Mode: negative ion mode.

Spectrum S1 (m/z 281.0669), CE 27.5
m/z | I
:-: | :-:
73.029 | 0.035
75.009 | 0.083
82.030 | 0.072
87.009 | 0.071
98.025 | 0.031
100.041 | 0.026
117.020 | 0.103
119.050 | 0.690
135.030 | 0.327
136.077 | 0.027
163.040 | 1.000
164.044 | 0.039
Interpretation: Ion C13H13O7-, likely [M-H]- of C13H14O7; structure open.
Fragment ions: 163.040 = C9H7O3- | 135.030 = C4H7O5- | 119.050 = C8H7O- | 117.020 = C4H5O4- | 87.009 = C3H3O3- | 75.009 = C2H3O3-
Structure candidates for C13H14O7 [M-H]-, most likely first: O=C(C=Cc1ccc(O)cc1)OC(C(=O)O)C(O)CO (in silico): 0.06 | O=C(C=Cc1ccc(O)cc1)OC(CO)C(O)C(=O)O (in silico): 0.05 | O=C(C=Cc1ccc(O)cc1)OCC(O)C(O)C(=O)O (in silico): 0.04 | something else: 0.85

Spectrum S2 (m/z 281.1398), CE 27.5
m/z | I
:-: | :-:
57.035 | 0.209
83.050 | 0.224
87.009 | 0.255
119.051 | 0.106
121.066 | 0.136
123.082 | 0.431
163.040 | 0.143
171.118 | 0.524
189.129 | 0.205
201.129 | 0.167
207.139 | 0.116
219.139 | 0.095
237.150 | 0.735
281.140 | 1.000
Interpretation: Ion C15H21O5-, likely [M-H]- of C15H22O5; structure open. Likely class: Prenol lipids.
Fragment ions: 281.140 = C15H21O5- precursor | 237.150 = C14H21O3- | 219.139 = C14H19O2- | 207.139 = C13H19O2- | 201.129 = C14H17O- | 189.129 = C13H17O- | 171.118 = C13H15- | 163.040 = C9H7O3- | 123.082 = C8H11O- | 121.066 = C8H9O- | 119.051 = C8H7O- | 87.009 = C3H3O3- | 83.050 = C5H7O- | 57.035 = C3H5O-
Structure candidates for C15H22O5 [M-H]-, most likely first: CC(C=CC1(O)C2(C)COC1(C)CC(O)C2)=CC(=O)O: 0.43 | CC(C=CC1CC2(CO2)CC(CC(=O)O)O1)=CCCO: 0.09 | something else: 0.48

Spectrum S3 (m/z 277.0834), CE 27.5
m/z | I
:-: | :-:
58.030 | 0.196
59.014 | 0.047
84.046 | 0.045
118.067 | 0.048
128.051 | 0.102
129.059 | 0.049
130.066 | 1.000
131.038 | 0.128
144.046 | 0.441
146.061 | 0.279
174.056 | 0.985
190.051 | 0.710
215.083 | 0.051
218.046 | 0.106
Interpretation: Ion C13H13N2O5-, likely [M-H]- of C13H14N2O5; structure open.
Fragment ions: 218.046 = C11H8NO4- | 215.083 = C12H11N2O2- | 190.051 = C10H8NO3- | 174.056 = C10H8NO2- | 146.061 = C9H8NO- | 144.046 = C9H6NO- | 131.038 = C8H5NO-• | 130.066 = C9H8N- | 128.051 = C9H6N- | 118.067 = C8H8N- | 84.046 = C4H6NO- | 59.014 = C2H3O2- | 58.030 = C2H4NO-
Structure candidates for C13H14N2O5 [M-H]-, most likely first: 2-acetamido-4-(2-formamidophenyl)-4-oxobutanoic acid, CC(=O)NC(CC(=O)c1ccccc1NC=O)C(=O)O (in silico): 0.05 | CC(=O)NC(CC1(O)C(=O)Nc2ccccc21)C(=O)O (in silico): 0.04 | CC(=O)N1C(C(=O)O)CC2(O)c3ccccc3NC12O: 0.03 | something else: 0.88

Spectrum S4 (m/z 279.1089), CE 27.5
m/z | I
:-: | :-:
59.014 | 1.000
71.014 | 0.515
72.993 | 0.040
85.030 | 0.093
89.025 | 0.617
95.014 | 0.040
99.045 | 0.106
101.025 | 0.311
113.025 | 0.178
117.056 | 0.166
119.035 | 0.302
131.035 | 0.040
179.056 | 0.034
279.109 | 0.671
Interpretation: Ion C11H19O8-, likely [M-H]- of C11H20O8; structure open.
Fragment ions: 279.109 = C11H19O8- precursor | 131.035 = C5H7O4- | 119.035 = C4H7O4- | 117.056 = C5H9O3- | 113.025 = C5H5O3- | 101.025 = C4H5O3- | 99.045 = C5H7O2- | 95.014 = C5H3O2- | 89.025 = C3H5O3- | 85.030 = C4H5O2- | 72.993 = C2HO3- | 71.014 = C3H3O2- | 59.014 = C2H3O2-

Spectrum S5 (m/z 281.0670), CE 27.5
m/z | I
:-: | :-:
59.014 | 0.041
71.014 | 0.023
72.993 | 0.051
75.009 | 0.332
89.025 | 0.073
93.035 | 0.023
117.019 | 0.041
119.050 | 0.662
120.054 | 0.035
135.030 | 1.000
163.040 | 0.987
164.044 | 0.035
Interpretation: Ion C13H13O7-, likely [M-H]- of C13H14O7; structure open.
Fragment ions: 163.040 = C9H7O3- | 135.030 = C4H7O5- | 119.050 = C8H7O- | 117.019 = C4H5O4- | 89.025 = C3H5O3- | 75.009 = C2H3O3- | 72.993 = C2HO3- | 59.014 = C2H3O2-
Structure candidates for C13H14O7 [M-H]-, most likely first: O=C(C=Cc1ccc(O)cc1)OC(C(=O)O)C(O)CO (in silico): 0.06 | O=C(C=Cc1ccc(O)cc1)OC(CO)C(O)C(=O)O (in silico): 0.05 | O=C(C=Cc1ccc(O)cc1)OCC(O)C(O)C(=O)O (in silico): 0.04 | something else: 0.85

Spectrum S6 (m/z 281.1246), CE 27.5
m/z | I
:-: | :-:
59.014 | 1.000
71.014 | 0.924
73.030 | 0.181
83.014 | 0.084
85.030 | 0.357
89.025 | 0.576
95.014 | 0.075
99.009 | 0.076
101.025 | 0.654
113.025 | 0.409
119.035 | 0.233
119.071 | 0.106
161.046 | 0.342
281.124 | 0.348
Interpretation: Ion C11H21O8-, likely [M-H]- of C11H22O8; structure open.
Fragment ions: 281.124 = C11H21O8- precursor | 161.046 = C6H9O5- | 119.071 = C5H11O3- | 119.035 = C4H7O4- | 113.025 = C5H5O3- | 101.025 = C4H5O3- | 99.009 = C4H3O3- | 95.014 = C5H3O2- | 89.025 = C3H5O3- | 85.030 = C4H5O2- | 83.014 = C4H3O2- | 73.030 = C3H5O2- | 71.014 = C3H3O2- | 59.014 = C2H3O2-
Structure candidates for C11H22O8 [M-H]-, most likely first: CC(O)C(O)CCOC1OC(CO)C(O)C(O)C1O: 0.06 | CC(C)(O)C(O)COC1OC(CO)C(O)C(O)C1O (in silico): 0.05 | something else: 0.89

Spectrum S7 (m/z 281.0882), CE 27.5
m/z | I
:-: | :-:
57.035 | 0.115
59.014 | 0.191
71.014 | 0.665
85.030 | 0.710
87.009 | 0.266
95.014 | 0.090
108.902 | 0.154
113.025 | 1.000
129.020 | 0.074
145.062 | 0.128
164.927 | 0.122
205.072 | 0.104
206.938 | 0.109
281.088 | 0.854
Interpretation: Ion C10H17O9-, likely [M-H]- of C10H18O9; structure open.
Fragment ions: 281.088 = C10H17O9- precursor | 205.072 = C8H13O6- | 129.020 = C5H5O4- | 113.025 = C5H5O3- | 95.014 = C5H3O2- | 87.009 = C3H3O3- | 85.030 = C4H5O2- | 71.014 = C3H3O2- | 59.014 = C2H3O2- | 57.035 = C3H5O-

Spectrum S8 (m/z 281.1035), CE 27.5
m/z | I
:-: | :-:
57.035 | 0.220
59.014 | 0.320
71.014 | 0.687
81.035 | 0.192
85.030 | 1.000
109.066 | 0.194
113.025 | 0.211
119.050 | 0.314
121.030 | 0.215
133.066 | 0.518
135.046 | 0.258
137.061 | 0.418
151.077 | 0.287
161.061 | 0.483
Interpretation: Ion C14H17O6-, likely [M-H]- of C14H18O6; structure open.
Fragment ions: 161.061 = C10H9O2- | 151.077 = C9H11O2- | 137.061 = C8H9O2- | 135.046 = C8H7O2- | 133.066 = C9H9O- | 121.030 = C7H5O2- | 119.050 = C8H7O- | 113.025 = C5H5O3- | 109.066 = C7H9O- | 85.030 = C4H5O2- | 81.035 = C5H5O- | 71.014 = C3H3O2- | 59.014 = C2H3O2- | 57.035 = C3H5O-

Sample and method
Study organism: Platycodon grandiflorus
Instrument: Q Exactive
Title: Reference metabolome of Platycodon grandiflorus, several tissues, redundant spectra removed
